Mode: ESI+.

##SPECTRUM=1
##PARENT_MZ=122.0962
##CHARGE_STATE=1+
> 41.0377;36 "C3H5+"
> 53.0382;36 "C4H5+"
> 66.0472;23
> 77.0380;26 "C6H5+"
> 79.0539;180 "C6H7+"
> 81.0696;136 "C6H9+"
> 106.0649;58 "C7H8N+"
> 107.0721;124 "C7H9N+•"
> 120.0797;28
> 122.0964;999 "C8H12N+ precursor"
ID: The ion is C8H12N+. Class: Pyridines and derivatives. Observed at 18.5 min.

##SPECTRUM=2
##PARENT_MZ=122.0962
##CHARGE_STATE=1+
> 41.0377;422 "C3H5+"
> 51.0228;325 "C4H3+"
> 53.0381;348 "C4H5+"
> 65.0385;182 "C5H5+"
> 77.0378;898 "C6H5+"
> 78.0347;149
> 79.0535;999 "C6H7+"
> 80.0489;117 "C5H6N+"
> 106.0629;335
> 120.0785;225
ID: Ion C8H12N+, likely [M+H]+ of C8H11N; structure open. Class: Pyridines and derivatives. Observed at 18.5 min.
Candidates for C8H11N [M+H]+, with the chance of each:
2,4,6-Trimethylpyridine, Cc1cc(C)nc(C)c1 0.28
2,3,6-trimethylpyridine, Cc1ccc(C)c(C)n1 0.06
2,3,5-Trimethylpyridine, Cc1cnc(C)c(C)c1 0.04
none of these 0.62

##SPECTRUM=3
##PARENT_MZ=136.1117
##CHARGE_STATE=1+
> 55.0541;122 "C4H7+"
> 94.0656;37 "C6H8N+"
> 107.0727;45
> 108.0776;38
> 110.0088;30
> 119.9028;14
> 120.0798;62 "C8H10N+"
> 121.0882;554 "C8H11N+•"
> 121.8473;21
> 136.1118;999 "C9H14N+ precursor"
ID: The ion is C9H14N+. Observed at 18.5 min.

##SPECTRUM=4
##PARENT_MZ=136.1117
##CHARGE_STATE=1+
> 77.0380;419 "C6H5+"
> 78.0337;210 "C5H4N+"
> 79.0538;600 "C6H7+"
> 80.0498;335 "C5H6N+"
> 91.0413;271
> 91.0536;167 "C7H7+"
> 93.0578;381 "C6H7N+•"
> 106.0640;883 "C7H8N+"
> 120.0805;999 "C8H10N+"
> 121.0876;462 "C8H11N+•"
ID: The ion is C9H14N+. Observed at 18.5 min.

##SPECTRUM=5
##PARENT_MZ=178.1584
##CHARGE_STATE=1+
> 41.0382;54 "C3H5+"
> 42.0330;500 "C2H4N+"
> 51.9101;26
> 55.9510;124
> 91.0540;348 "C7H7+"
> 105.0681;301
> 134.0963;606 "C9H12N+"
> 134.1278;95
> 149.1193;999 "C10H15N+•"
> 178.1566;261 "C12H20N+ precursor"
ID: The ion is C12H20N+. Observed at 18.5 min.
Candidates, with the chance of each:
N,N-diethyl-3,4-dimethylaniline, CCN(CC)c1ccc(C)c(C)c1 as [M+H]+ 0.26
triethyl(phenyl)azanium, CC[N+](CC)(CC)c1ccccc1 as [M]+ 0.04
diethyl-methyl-(3-methylphenyl)azanium, CC[N+](C)(CC)c1cccc(C)c1 as [M]+ 0.03
none of these 0.67

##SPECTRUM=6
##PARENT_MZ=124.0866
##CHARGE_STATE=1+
> 42.0331;999 "C2H4N+"
> 42.0610;22
> 55.0539;36
> 83.0603;663 "C4H7N2+"
> 107.0598;82 "C6H7N2+"
> 124.0870;579 "C6H10N3+ precursor"
ID: The ion is C6H10N3+. Observed at 18.5 min.

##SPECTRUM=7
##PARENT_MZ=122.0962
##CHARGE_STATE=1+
> 41.0381;75 "C3H5+"
> 53.0378;112 "C4H5+"
> 55.0535;27 "C4H7+"
> 66.0463;27
> 79.0541;202 "C6H7+"
> 81.0691;76 "C6H9+"
> 82.0653;35 "C5H8N+"
> 106.0648;62 "C7H8N+"
> 107.0729;98 "C7H9N+•"
> 122.0963;999 "C8H12N+ precursor"
ID: The ion is C8H12N+. Class: Pyridines and derivatives. Observed at 18.5 min.

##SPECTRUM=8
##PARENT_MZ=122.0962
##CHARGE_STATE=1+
> 40.0518;140
> 41.0380;673 "C3H5+"
> 51.0223;254 "C4H3+"
> 65.0386;131 "C5H5+"
> 77.0384;999 "C6H5+"
> 79.0538;424 "C6H7+"
> 92.0497;273 "C6H6N+"
> 94.0633;227
> 106.0649;779 "C7H8N+"
> 120.0807;268
ID: Ion C8H12N+, likely [M+H]+ of C8H11N; structure open. Class: Pyridines and derivatives. Observed at 18.5 min.
Candidates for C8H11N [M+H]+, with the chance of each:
2,4,6-Trimethylpyridine, Cc1cc(C)nc(C)c1 0.28
2,3,6-trimethylpyridine, Cc1ccc(C)c(C)n1 0.06
2,3,5-Trimethylpyridine, Cc1cnc(C)c(C)c1 0.04
none of these 0.62

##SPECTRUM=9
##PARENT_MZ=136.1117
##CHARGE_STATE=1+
> 65.0386;315 "C5H5+"
> 67.0413;211
> 77.0385;406 "C6H5+"
> 79.0546;668 "C6H7+"
> 91.0540;83 "C7H7+"
> 92.0486;310 "C6H6N+"
> 106.0663;478
> 120.0809;999 "C8H10N+"
> 120.8660;74
> 121.0879;353 "C8H11N+•"
ID: The ion is C9H14N+. Observed at 18.6 min.

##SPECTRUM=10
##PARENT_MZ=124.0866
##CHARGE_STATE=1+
> 42.0332;756 "C2H4N+"
> 42.0672;17
> 59.0595;18
> 66.0326;107 "C4H4N+"
> 83.0606;608 "C4H7N2+"
> 83.1056;16
> 107.0597;194 "C6H7N2+"
> 124.0867;999 "C6H10N3+ precursor"
ID: The ion is C6H10N3+. Observed at 18.6 min.

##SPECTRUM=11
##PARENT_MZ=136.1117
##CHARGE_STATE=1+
> 67.0525;28
> 79.0537;107 "C6H7+"
> 120.0808;40 "C8H10N+"
> 121.0879;999 "C8H11N+•"
> 121.1267;21
> 136.1118;677 "C9H14N+ precursor"
ID: The ion is C9H14N+. Observed at 18.6 min.

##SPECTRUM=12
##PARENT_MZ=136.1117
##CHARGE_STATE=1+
> 42.0330;408 "C2H4N+"
> 65.0384;397 "C5H5+"
> 67.0542;592 "C5H7+"
> 77.0385;481 "C6H5+"
> 79.0544;999 "C6H7+"
> 93.0562;403 "C6H7N+•"
> 104.0498;635
> 105.0566;632
> 106.0651;813 "C7H8N+"
> 120.0816;785
ID: The ion is C9H14N+. Observed at 18.6 min.

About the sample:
Source: Aspergillus section Flavi
Instrument: Agilent Quadrupole Time-of-Flight LC/MS
Study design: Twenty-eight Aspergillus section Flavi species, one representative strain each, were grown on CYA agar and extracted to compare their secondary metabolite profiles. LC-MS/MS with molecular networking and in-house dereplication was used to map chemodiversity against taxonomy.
Time: 7 days
Material: agar culture plugs
Medium: Czapek yeast agar (CYA)
Extract: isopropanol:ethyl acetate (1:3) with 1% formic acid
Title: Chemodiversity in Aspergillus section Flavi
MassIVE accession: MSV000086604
